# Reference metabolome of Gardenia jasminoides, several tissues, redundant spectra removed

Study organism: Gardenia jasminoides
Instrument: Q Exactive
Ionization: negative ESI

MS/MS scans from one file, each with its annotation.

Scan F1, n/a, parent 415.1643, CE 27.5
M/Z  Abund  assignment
79.9575  25
96.9601  912  HO4S-
241.0031  36
415.1643  999  precursor
Interpretation: Ion C16H31O10S-, likely [M-H]- of C16H32O10S; structure open. Confidence 0.98.

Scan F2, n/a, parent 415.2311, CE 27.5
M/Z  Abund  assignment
59.0139  44  C2H3O2-
74.9909  64  C2H3OS-
77.0066  710  C2H5OS-
149.0971  21
163.1132  27
187.1124  27
309.2210  26
337.2171  999  C23H29O2- (C2H6OS lost)
338.2204  94
415.2307  210  precursor
Interpretation: Composition C25H35O3S-; not identified further. Confidence 0.92.

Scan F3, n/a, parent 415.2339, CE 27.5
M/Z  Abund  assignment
59.0138  999  C2H3O2-
71.0139  36
85.0297  20
101.0245  26
373.2234  28
Interpretation: Composition C21H35O8-; not identified further. Confidence 1.00.

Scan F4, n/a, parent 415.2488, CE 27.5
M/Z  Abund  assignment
57.0345  23  C3H5O-
59.0138  38  C2H3O2-
60.9930  6  CHO3-
69.0345  5  C4H5O-
71.0137  6  C3H3O2-
83.0138  19  C4H3O2-
84.0216  53
85.0293  5  C4H5O2-
257.1526  7
285.1852  11
311.2017  5  C21H27O2- (C4H8O3 lost)
313.2171  6  C21H29O2- (C4H6O3 lost)
327.2329  5  C22H31O2- (C3H4O3 lost)
353.2110  59
353.2491  32  C24H33O2- (CH2O3 lost)
355.2278  111  C23H31O3- (C2H4O2 lost)
356.2316  11
369.2067  6
371.2596  57  C24H35O3- (CO2 lost)
372.2625  7
397.2372  10
415.2483  999  precursor
Interpretation: Composition C25H35O5-; not identified further. Confidence 0.99.

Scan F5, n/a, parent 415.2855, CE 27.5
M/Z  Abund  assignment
59.0137  5  C2H3O2-
60.9930  8  CHO3-
69.0347  30  C4H5O-
353.2850  71  C25H37O- (CH2O3 lost)
354.2899  7
367.2650  13  C25H35O2- (CH4O2 lost)
369.2799  46  C25H37O2- (CH2O2 lost)
397.2746  108  C26H37O3- (H2O lost)
398.2785  14
415.2853  999  precursor
Interpretation: Composition C26H39O4-; not identified further. Confidence 1.00.

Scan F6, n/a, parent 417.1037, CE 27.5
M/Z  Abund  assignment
59.0138  461  C2H3O2-
67.0189  314  C4H3O-
68.9981  364  C3HO2-
71.0138  553  C3H3O2-
72.9931  400  C2HO3-
75.0087  161  C2H3O3-
85.0295  229  C4H5O2-
87.0088  602  C3H3O3-
89.0244  360  C3H5O3-
99.0087  194  C4H3O3-
101.0244  999  C4H5O3-
105.0193  498  C3H5O4-
109.0295  244  C6H5O2-
113.0245  329  C5H5O3-
121.0295  193  C7H5O2-
127.0402  948  C6H7O3-
133.0298  164  C8H5O2-
161.0242  250  C9H5O3-
175.0250  426  C6H7O6-
177.0193  152  C9H5O4-
191.0347  160  C10H7O4-
193.0503  170  C10H9O4-
209.0455  296  C10H9O5-
237.0405  192  C11H9O6- (C6H12O6 lost)
241.0714  547  C11H13O6- (C6H8O6 lost)
341.0887  265  C15H17O9- (C2H4O3 lost)
385.0784  224  C16H17O11- (CH4O lost)
417.1039  693  precursor
Interpretation: Ion C17H21O12-, likely [M-H]- of C17H22O12; structure open. Confidence 0.99.

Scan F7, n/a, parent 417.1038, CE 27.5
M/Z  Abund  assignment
59.0138  584  C2H3O2-
67.0189  196  C4H3O-
68.9982  372  C3HO2-
71.0138  541  C3H3O2-
72.9932  296  C2HO3-
75.0088  157  C2H3O3-
85.0296  322  C4H5O2-
87.0087  581  C3H3O3-
89.0245  350  C3H5O3-
99.0089  151  C4H3O3-
101.0245  999  C4H5O3-
105.0193  371  C3H5O4-
109.0295  229  C6H5O2-
113.0246  431  C5H5O3-
121.0296  178  C7H5O2-
127.0402  805  C6H7O3-
133.0292  217  C8H5O2-
161.0245  270  C9H5O3-
175.0249  301  C6H7O6-
191.0352  152  C10H7O4-
191.0561  358  C7H11O6-
192.0599  165
209.0455  360  C10H9O5-
237.0401  235  C11H9O6- (C6H12O6 lost)
241.0716  438  C11H13O6- (C6H8O6 lost)
341.0877  182  C15H17O9- (C2H4O3 lost)
385.0783  214  C16H17O11- (CH4O lost)
417.1036  783  precursor
Interpretation: Ion C17H21O12-, likely [M-H]- of C17H22O12; structure open. Class: Prenol lipids. Confidence 0.99.

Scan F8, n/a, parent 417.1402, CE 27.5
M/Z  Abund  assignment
59.0138  740  C2H3O2-
61.9881  24
71.0138  506  C3H3O2-
72.9930  28
73.0294  134  C3H5O2-
85.0295  66  C4H5O2-
89.0244  999  C3H5O3-
99.0088  188  C4H3O3-
101.0244  393  C4H5O3-
103.0552  27
113.0246  90  C5H5O3-
119.0349  41  C4H7O4-
125.0244  26
131.0350  177  C5H7O4-
133.0296  27
143.0349  33
149.0456  704  C5H9O5-
161.0242  28
161.0451  39
191.0561  241  C7H11O6-
194.0946  21
195.0663  81  C10H11O4-
195.1021  20
221.0664  54  C8H13O7- (C10H12O4 lost)
251.0772  39
311.0988  41  C11H19O10- (C7H6O lost)
Interpretation: Ion C18H25O11-, likely [M-H]- of C18H26O11; structure open. Confidence 0.99.
Candidates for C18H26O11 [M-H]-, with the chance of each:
OCC1(O)COC(OCC2OC(OCc3ccc(O)cc3)C(O)C(O)C2O)C1O: 0.49
OCC1(O)COC(OCC2OC(OCc3ccccc3O)C(O)C(O)C2O)C1O (in silico): 0.03
something else: 0.48

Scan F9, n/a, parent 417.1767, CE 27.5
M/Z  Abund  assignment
55.0187  26
57.0344  32
59.0138  999  C2H3O2-
61.9883  338
71.0138  626  C3H3O2-
73.0295  156  C3H5O2-
83.0141  68  C4H3O2-
85.0295  275  C4H5O2-
87.0088  30
89.0244  59  C3H5O3-
93.0347  35
95.0140  61  C5H3O2-
96.9601  41
99.0089  89  C4H3O3-
101.0244  347  C4H5O3-
111.0812  60  C7H11O-
113.0245  280  C5H5O3-
121.0295  110  C7H5O2-
135.0454  40  C8H7O2-
139.0765  403  C8H11O2-
143.0353  59  C6H7O4-
159.0299  81  C6H7O5-
161.0456  860  C6H9O5-
173.0455  24
191.0560  160  C7H11O6-
195.1028  84  C11H15O3-
357.1553  363  C17H25O8- (C2H4O2 lost)
358.1591  43
Interpretation: Composition C19H29O10-; not identified further. Confidence 1.00.

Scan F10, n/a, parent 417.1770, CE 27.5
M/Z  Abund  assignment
59.0138  999  C2H3O2-
61.9883  124
71.0139  256  C3H3O2-
73.0296  36
85.0296  77  C4H5O2-
87.0089  25
89.0245  227  C3H5O3-
93.0349  24
96.9601  45
101.0246  158  C4H5O3-
113.0246  127  C5H5O3-
119.0351  96  C4H7O4-
123.0456  20
143.0355  28
161.0457  191  C6H9O5-
173.0462  25
177.0920  66  C11H13O2-
179.0562  69  C6H11O6-
191.0562  109  C7H11O6-
357.1559  306  C17H25O8- (C2H4O2 lost)
417.1794  24  precursor
Interpretation: Composition C19H29O10-; not identified further. Confidence 1.00.

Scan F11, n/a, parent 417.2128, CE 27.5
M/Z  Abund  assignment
59.0138  999  C2H3O2-
111.0088  97  C5H3O3-
Interpretation: Composition C20H33O9-; not identified further. Confidence 0.91.

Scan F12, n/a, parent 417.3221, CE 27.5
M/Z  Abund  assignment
59.0138  999  C2H3O2-
Interpretation: Composition C23H45O6-; not identified further. Confidence 0.98.

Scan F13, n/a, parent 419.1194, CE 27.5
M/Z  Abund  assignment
59.0138  263  C2H3O2-
67.0188  48  C4H3O-
68.9982  296  C3HO2-
71.0138  248  C3H3O2-
85.0294  54  C4H5O2-
89.0245  79  C3H5O3-
93.0345  226  C6H5O-
101.0244  671  C4H5O3-
107.0501  50  C7H7O-
111.0452  33  C6H7O2-
113.0244  45  C5H5O3-
121.0659  36  C8H9O-
127.0402  121  C6H7O3-
135.0452  64  C8H7O2-
137.0244  148  C7H5O3-
151.0401  180  C8H7O3-
155.0349  102  C7H7O4-
163.0399  60  C9H7O3-
177.0559  63  C10H9O3-
195.0663  132  C10H11O4-
197.0817  138  C10H13O4-
221.0457  46  C11H9O5- (C6H14O7 lost)
239.0564  41  C11H11O6- (C6H12O6 lost)
257.0666  47  C11H13O7- (C6H10O5 lost)
323.0773  38  C15H15O8- (C2H8O4 lost)
359.1340  71
401.1085  139
419.1193  999  precursor
Interpretation: Ion C17H23O12-, likely [M-H]- of C17H24O12; structure open. Confidence 0.95.

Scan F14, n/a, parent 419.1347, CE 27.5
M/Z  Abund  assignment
59.0137  21
85.0295  85  C4H5O2-
87.0086  22
93.0346  40  C6H5O-
127.0402  22
191.0561  999  C7H11O6-
192.0595  33
Interpretation: Ion C21H23O9-, likely [M-H]- of C21H24O9; structure open. Class: Organooxygen compounds. Confidence 0.98.

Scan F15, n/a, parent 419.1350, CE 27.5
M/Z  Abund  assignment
85.0295  84  C4H5O2-
93.0346  37
127.0403  21
191.0562  999  C7H11O6-
192.0598  31
Interpretation: Ion C21H23O9-, likely [M-H]- of C21H24O9; structure open. Confidence 0.98.

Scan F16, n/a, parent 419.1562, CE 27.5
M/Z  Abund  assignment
57.0345  23
59.0139  975  C2H3O2-
61.9883  33
71.0139  162  C3H3O2-
85.0295  40  C4H5O2-
89.0246  75  C3H5O3-
93.0347  25
101.0244  53  C4H5O3-
113.0248  43  C5H5O3-
118.9809  32
119.0351  33
135.0814  38
161.0459  24
191.0562  73  C7H11O6-
197.0820  999  C10H13O4-
198.0858  42
359.1348  66  C16H23O9- (C2H4O2 lost)
Interpretation: Composition C18H27O11-; not identified further. Confidence 1.00.

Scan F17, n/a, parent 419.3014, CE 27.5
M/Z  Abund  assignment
101.0245  30
163.0612  42  C6H11O5-
255.2329  999  C16H31O2- (C6H12O5 lost)
256.2362  74
Interpretation: Ion C22H43O7-, likely [M-H]- of C22H44O7; structure open. Confidence 0.99.
Candidates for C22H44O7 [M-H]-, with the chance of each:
2,3,4,5,6-pentahydroxyhexyl hexadecanoate, CCCCCCCCCCCCCCCC(=O)OCC(O)C(O)C(O)C(O)CO: 0.41
CCCCCCCCCCCCCCCC(=O)OC(C(O)CO)C(O)C(O)CO: 0.08
CCCCCCCCCCCCCCCC(=O)OC(CO)C(O)C(O)C(O)CO: 0.03
something else: 0.48

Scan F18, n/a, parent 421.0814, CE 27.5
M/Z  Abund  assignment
59.0138  76  C2H3O2-
61.9883  87
71.0138  106  C3H3O2-
73.0293  24
78.9859  59  CH3O2S-
79.9574  80
80.9652  610  HO3S-
85.0296  43  C4H5O2-
87.0089  28  C3H3O3-
89.0246  26  C3H5O3-
94.9809  140  CH3O3S-
96.9602  70  HO4S-
101.0245  38  C4H5O3-
106.9810  31  C2H3O3S-
113.0248  19
121.0296  96  C7H5O2-
122.9760  30  C2H3O4S-
125.0247  32  C6H5O3-
134.9759  39  C3H3O4S-
148.9914  67  C4H5O4S-
152.9864  61  C3H5O5S-
164.9864  105  C4H5O5S-
191.0559  34  C7H11O6-
206.9970  22
225.0074  141  C6H9O7S- (C10H12O4 lost)
241.0031  21
299.0442  65  C9H15O9S- (C7H6O2 lost)
421.0809  999  precursor
Interpretation: Composition C16H21O11S-; not identified further. Confidence 0.94.

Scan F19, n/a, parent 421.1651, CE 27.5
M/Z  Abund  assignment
57.0344  24
58.0297  21
59.0138  49  C2H3O2-
70.0298  89  C3H4NO-
71.0503  117  C4H7O-
87.0564  46  C3H7N2O-
99.0452  53  C5H7O2-
116.0718  22
130.0331  64  C5H8NOS-
146.0824  700  C6H12NO3-
147.0598  36
147.0857  22
191.0563  26
217.1194  168  C9H17N2O4-
277.1227  999  C11H21N2O4S- (C6H8O4 lost)
278.1253  54
Interpretation: Ion C17H29N2O8S-, likely [M-H]- of C17H30N2O8S; structure open. Confidence 0.93.
Candidates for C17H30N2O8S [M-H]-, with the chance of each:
COC(=O)CC(SCCNC(=O)CCNC(=O)C(O)C(C)(C)CO)C(=O)OC: 0.08
CC(C)(CO)C(O)C(=O)NCCC(=O)NCCSC(=O)CC(O)CCC(=O)O: 0.04
something else: 0.88

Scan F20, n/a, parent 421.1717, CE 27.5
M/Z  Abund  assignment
59.0138  999  C2H3O2-
61.9884  46
71.0138  228  C3H3O2-
85.0294  39
89.0245  335  C3H5O3-
96.9602  56
101.0244  166  C4H5O3-
113.0246  107  C5H5O3-
119.0350  151  C4H7O4-
143.0349  35
161.0457  57  C6H9O5-
179.0561  203  C6H11O6-
213.0773  24
361.1505  22
375.1314  23
421.1756  21  precursor
Interpretation: Composition C18H29O11-; not identified further. Confidence 1.00.

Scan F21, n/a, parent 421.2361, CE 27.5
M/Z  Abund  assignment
78.9590  41  O3P-
110.9853  29
185.0222  27
253.2171  999  C16H29O2- (C4H9O5P lost)
254.2205  58
421.2357  80  precursor
Interpretation: Ion C20H38O7P-, likely [M-H]- of C20H39O7P; structure open. Class: Glycerophospholipids. Confidence 0.97.
Candidates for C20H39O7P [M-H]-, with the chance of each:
CCCCCCC=CCCCCCCCC(=O)OCC(O)COP(=O)(O)OC (in silico): 0.17
CCCCCCC=CCCCCCCCC(=O)OC(CO)COP(=O)(O)OC (in silico): 0.04
something else: 0.79

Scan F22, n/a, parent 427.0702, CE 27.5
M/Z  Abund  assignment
67.0188  15
71.0140  14
85.0296  50  C4H5O2-
87.0088  53  C3H3O3-
93.0346  92  C6H5O-
96.9601  15
111.0452  22
127.0402  19
135.0452  154  C8H7O2-
147.0450  48  C9H7O2-
161.0244  232  C9H5O3-
163.0401  124  C9H7O3-
173.0454  37  C7H9O5-
174.0323  14
175.0399  125  C10H7O3-
181.0334  16
191.0184  68  C10H7O2S-
191.0560  657  C7H11O6-
192.0590  27
192.9967  15
201.0185  14
209.0276  559  C10H9O3S-
210.0306  26
216.9958  21
224.0692  27
235.0070  173  C11H7O4S- (C7H12O6 lost)
253.0176  78  C11H9O5S- (C7H10O5 lost)
427.0700  999  precursor
Interpretation: Composition C18H19O10S-; not identified further. Confidence 0.93.
